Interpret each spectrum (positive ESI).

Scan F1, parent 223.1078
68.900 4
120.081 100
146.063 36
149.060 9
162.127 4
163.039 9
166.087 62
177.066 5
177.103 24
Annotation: [M+H]+ of C11H14N2O3: Glycyl-phenylalanine, NCC(=O)NC(Cc1ccccc1)C(=O)O, or an isomer much like it. Eluted at 0.8 min.
Assigned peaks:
- 120.081 C8H10N+
- 149.060 C9H9O2+
- 163.039 C9H7O3+
- 166.087 C9H12NO2+
- 177.066 C9H9N2O2+
- 177.103 C10H13N2O+
Ranked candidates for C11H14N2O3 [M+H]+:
- Glycyl-phenylalanine, NCC(=O)NC(Cc1ccccc1)C(=O)O 0.91
- other 0.09

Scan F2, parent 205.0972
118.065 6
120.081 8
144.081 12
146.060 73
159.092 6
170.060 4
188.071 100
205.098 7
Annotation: Putatively Tryptophan (C11H12N2O2, [M+H]+): NC(Cc1c[nH]c2ccccc12)C(=O)O The isomer O=C(O)CNCc1c[nH]c2ccccc12 fits about as well. Eluted at 0.8 min.
Assigned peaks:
- 118.065 C8H8N+
- 144.081 C10H10N+
- 146.060 C9H8NO+
- 159.092 C10H11N2+
- 170.060 C11H8NO+
- 188.071 C11H10NO2+
- 205.098 precursor

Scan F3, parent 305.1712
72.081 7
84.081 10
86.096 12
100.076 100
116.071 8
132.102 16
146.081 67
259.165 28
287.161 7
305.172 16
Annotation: Ion C13H25N2O6+, likely [M+H]+ of C13H24N2O6; structure open. Eluted at 0.9 min.
Assigned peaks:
- 72.081 C4H10N+
- 84.081 C5H10N+
- 86.096 C5H12N+
- 100.076 C5H10NO+
- 116.071 C5H10NO2+
- 132.102 C6H14NO2+
- 146.081 C6H12NO3+
- 259.165 C12H23N2O4+
- 287.161 C13H23N2O5+
- 305.172 precursor
Ranked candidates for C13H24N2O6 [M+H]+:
- CCC(C)C(NC(=O)C(NC(C)C(=O)O)C(C)O)C(=O)O (in silico) 0.05
- CCC(C)C(NC(=O)C(C)NC(C(=O)O)C(C)O)C(=O)O (in silico) 0.05
- other 0.90

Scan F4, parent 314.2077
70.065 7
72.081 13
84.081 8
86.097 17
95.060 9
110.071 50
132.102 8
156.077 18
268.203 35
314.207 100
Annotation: Ion formula C15H28N3O4+; adduct and structure open. Eluted at 0.9 min.
Assigned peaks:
- 70.065 C4H8N+
- 72.081 C4H10N+
- 84.081 C5H10N+
- 86.097 C5H12N+
- 95.060 C5H7N2+
- 110.071 C5H8N3+
- 132.102 C6H14NO2+
- 156.077 C6H10N3O2+
- 314.207 precursor

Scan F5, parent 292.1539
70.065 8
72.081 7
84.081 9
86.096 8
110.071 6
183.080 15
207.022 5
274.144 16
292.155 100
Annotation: Tentative composition C16H22NO4+. Eluted at 0.9 min.
Assigned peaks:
- 70.065 C4H8N+
- 72.081 C4H10N+
- 84.081 C5H10N+
- 86.096 C5H12N+
- 183.080 C13H11O+
- 274.144 C16H20NO3+
- 292.155 precursor

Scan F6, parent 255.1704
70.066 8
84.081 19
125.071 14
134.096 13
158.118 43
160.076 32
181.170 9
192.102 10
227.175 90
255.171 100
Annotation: Tentative composition C13H23N2O3+. Class: Carboxylic acids and derivatives. Eluted at 1.0 min.
Assigned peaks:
- 70.066 C4H8N+
- 84.081 C5H10N+
- 125.071 C6H9N2O+
- 134.096 C9H12N+
- 158.118 C8H16NO2+
- 160.076 C10H10NO+
- 181.170 C11H21N2+
- 192.102 C11H14NO2+
- 227.175 C12H23N2O2+
- 255.171 precursor

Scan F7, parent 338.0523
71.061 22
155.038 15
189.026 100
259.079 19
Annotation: C8H15N7O2S3, seen as [M+H]+; assigned to famotidine, NC(N)=Nc1nc(CSCCC(N)=NS(N)(=O)=O)cs1. Eluted at 1.1 min.
Assigned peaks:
- 71.061 C3H7N2+
- 155.038 C5H7N4S+ (piece *Cc1csc(N=C(N)N)n1)
- 189.026 C5H9N4S2+ (piece *SCc1csc(N=C(N)N)n1)
- 259.079 C8H15N6S2+ (piece *N=C(N)CCSCc1csc(N=C(N)N)n1)
Ranked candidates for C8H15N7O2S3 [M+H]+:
- famotidine, NC(N)=Nc1nc(CSCCC(N)=NS(N)(=O)=O)cs1 0.94
- other 0.06

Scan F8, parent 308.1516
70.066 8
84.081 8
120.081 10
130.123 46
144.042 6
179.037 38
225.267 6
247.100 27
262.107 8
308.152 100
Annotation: [M+H]+ of C16H22ClN3O: Cletoquine, CC(CCCNCCO)Nc1ccnc2cc(Cl)ccc12, or an isomer much like it. Eluted at 1.1 min.
Assigned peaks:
- 70.066 C4H8N+
- 84.081 C5H10N+
- 120.081 C8H10N+
- 130.123 C7H16NO+
- 179.037 C9H8ClN2+
- 247.100 C14H16ClN2+
- 308.152 precursor
Ranked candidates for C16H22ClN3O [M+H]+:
- Cletoquine, CC(CCCNCCO)Nc1ccnc2cc(Cl)ccc12 0.48
- other 0.52

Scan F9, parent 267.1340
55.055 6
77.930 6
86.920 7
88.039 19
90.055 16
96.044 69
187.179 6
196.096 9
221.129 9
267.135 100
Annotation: Best formula C13H18N2O4 as [M+H]+; not identified further. Eluted at 1.1 min.
Assigned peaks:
- 55.055 C4H7+
- 88.039 C3H6NO2+
- 90.055 C3H8NO2+
- 96.044 C5H6NO+
- 196.096 C10H14NO3+
- 221.129 C12H17N2O2+
- 267.135 precursor

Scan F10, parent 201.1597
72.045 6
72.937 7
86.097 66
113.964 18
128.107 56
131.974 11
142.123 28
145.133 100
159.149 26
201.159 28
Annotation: C10H20N2O2, [M+H]+, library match (level 2). SMILES CCC(=O)NCCCCCNC(C)=O. Eluted at 1.2 min.
Assigned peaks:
- 72.045 C3H6NO+
- 86.097 C5H12N+
- 128.107 C7H14NO+
- 142.123 C8H16NO+ (piece *CCCCCNC(=O)CC)
- 145.133 C7H17N2O+ (piece *NCCCCCNC(C)=O)
- 159.149 C8H19N2O+
- 201.159 precursor

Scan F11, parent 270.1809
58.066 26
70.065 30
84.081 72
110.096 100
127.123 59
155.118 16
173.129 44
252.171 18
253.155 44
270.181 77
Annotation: Ion C13H24N3O3+, likely [M+H]+ of C13H23N3O3; structure open. Eluted at 1.7 min.
Assigned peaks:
- 58.066 C3H8N+
- 70.065 C4H8N+
- 84.081 C5H10N+
- 110.096 C7H12N+
- 127.123 C7H15N2+
- 155.118 C8H15N2O+
- 173.129 C8H17N2O2+
- 252.171 C13H22N3O2+
- 253.155 C13H21N2O3+
- 270.181 precursor

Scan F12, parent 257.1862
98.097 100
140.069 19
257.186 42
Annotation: Ion C13H25N2O3+, likely [M+H]+ of C13H24N2O3; structure open. Eluted at 1.9 min.
Assigned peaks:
- 98.097 C6H12N+
- 257.186 precursor

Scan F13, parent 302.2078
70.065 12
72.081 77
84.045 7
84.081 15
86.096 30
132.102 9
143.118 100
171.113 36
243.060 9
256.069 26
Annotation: Ion C14H28N3O4+, likely [M+H]+ of C14H27N3O4; structure open. Eluted at 2.0 min.
Assigned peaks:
- 70.065 C4H8N+
- 72.081 C4H10N+
- 84.045 C4H6NO+
- 84.081 C5H10N+
- 86.096 C5H12N+
- 132.102 C6H14NO2+
- 143.118 C7H15N2O+
- 171.113 C8H15N2O2+
Ranked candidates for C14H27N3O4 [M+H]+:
- Ala-Val-Ile, CCC(C)C(NC(=O)C(NC(=O)C(C)N)C(C)C)C(=O)O 0.17
- Ala-Val-Leu, CC(C)CC(NC(=O)C(NC(=O)C(C)N)C(C)C)C(=O)O 0.12
- other 0.71

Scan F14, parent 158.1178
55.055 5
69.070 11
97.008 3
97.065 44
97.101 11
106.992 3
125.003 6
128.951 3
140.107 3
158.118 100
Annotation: Ion formula C8H16NO2+; adduct and structure open. Eluted at 2.0 min.
Assigned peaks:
- 55.055 C4H7+
- 69.070 C5H9+
- 97.065 C6H9O+
- 97.101 C7H13+
- 140.107 C8H14NO+
- 158.118 precursor

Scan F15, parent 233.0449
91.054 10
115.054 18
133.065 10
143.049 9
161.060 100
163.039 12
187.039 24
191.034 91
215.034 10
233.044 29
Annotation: Ion formula C12H9O5+; adduct and structure open. Eluted at 2.0 min.
Assigned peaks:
- 115.054 C9H7+
- 133.065 C9H9O+
- 143.049 C10H7O+
- 161.060 C10H9O2+
- 163.039 C9H7O3+
- 187.039 C11H7O3+
- 191.034 C10H7O4+
- 215.034 C12H7O4+
- 233.044 precursor

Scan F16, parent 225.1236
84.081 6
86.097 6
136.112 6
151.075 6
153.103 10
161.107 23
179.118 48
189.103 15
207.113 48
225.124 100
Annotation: Ion formula C11H17N2O3+; adduct and structure open. Eluted at 2.0 min.
Assigned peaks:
- 84.081 C5H10N+
- 86.097 C5H12N+
- 136.112 C9H14N+
- 151.075 C9H11O2+
- 153.103 C8H13N2O+
- 161.107 C10H13N2+
- 179.118 C10H15N2O+
- 189.103 C11H13N2O+
- 207.113 C11H15N2O2+
- 225.124 precursor

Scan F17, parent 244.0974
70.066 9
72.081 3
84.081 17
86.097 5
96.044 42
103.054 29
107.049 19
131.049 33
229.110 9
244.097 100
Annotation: Ion formula C14H14NO3+; adduct and structure open. Eluted at 2.1 min.
Assigned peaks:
- 70.066 C4H8N+
- 96.044 C5H6NO+
- 103.054 C8H7+
- 107.049 C7H7O+
- 131.049 C9H7O+
- 244.097 precursor
Ranked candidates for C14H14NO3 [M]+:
- 2-(3-hydroxypyridin-1-ium-1-yl)-3-phenylpropanoate, O=C(O)C(Cc1ccccc1)[n+]1cccc(O)c1 0.30
- other 0.70

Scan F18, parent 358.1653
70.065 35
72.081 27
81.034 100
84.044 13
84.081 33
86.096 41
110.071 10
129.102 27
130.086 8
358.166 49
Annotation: C18H26ClN3O, seen as [M+Na]+; assigned to Hydroxychloroquine, CCN(CCO)CCCC(C)Nc1ccnc2cc(Cl)ccc12. This ion alone may not settle the call. Eluted at 2.1 min.
Assigned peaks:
- 70.065 C4H8N+
- 72.081 C4H10N+
- 81.034 C5H5O+
- 84.044 C4H6NO+
- 84.081 C5H10N+
- 86.096 C5H12N+
- 110.071 C5H8N3+
- 129.102 C6H13N2O+
- 358.166 precursor

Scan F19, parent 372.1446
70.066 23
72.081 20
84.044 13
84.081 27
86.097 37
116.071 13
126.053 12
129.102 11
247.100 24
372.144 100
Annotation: Ion C18H24ClN3NaO2+, likely [M+Na]+ of C18H24ClN3O2; structure open. This ion alone may not settle the call. Eluted at 2.2 min.
Assigned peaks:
- 70.066 C4H8N+
- 72.081 C4H10N+
- 84.044 C4H6NO+
- 84.081 C5H10N+
- 86.097 C5H12N+
- 116.071 C5H10NO2+
- 126.053 C4H9NNaO2+
- 129.102 C6H13N2O+
- 247.100 C14H16ClN2+
- 372.144 precursor

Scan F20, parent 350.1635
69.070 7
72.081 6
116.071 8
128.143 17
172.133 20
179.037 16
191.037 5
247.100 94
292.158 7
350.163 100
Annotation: Ion C18H25ClN3O2+, likely [M+H]+ of C18H24ClN3O2; structure open. Class: Quinolines and derivatives. Eluted at 2.2 min.
Assigned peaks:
- 69.070 C5H9+
- 72.081 C4H10N+
- 116.071 C5H10NO2+
- 128.143 C8H18N+
- 172.133 C9H18NO2+
- 179.037 C9H8ClN2+
- 191.037 C10H8ClN2+
- 247.100 C14H16ClN2+
- 292.158 C16H23ClN3+
- 350.163 precursor
Ranked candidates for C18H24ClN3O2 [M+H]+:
- CCN(CCCC(C)Nc1ccnc2cc(Cl)ccc12)CC(=O)O (in silico) 0.19
- other 0.81

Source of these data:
Organism or sample type: Homo sapiens
Instrument: Q Exactive
Treatment: Rox diet
Material: feces
Time: 14 days before diet
Clinical group: rheumatoid arthritis
Study: Pilot Data - Human Rheumatoid arthritis
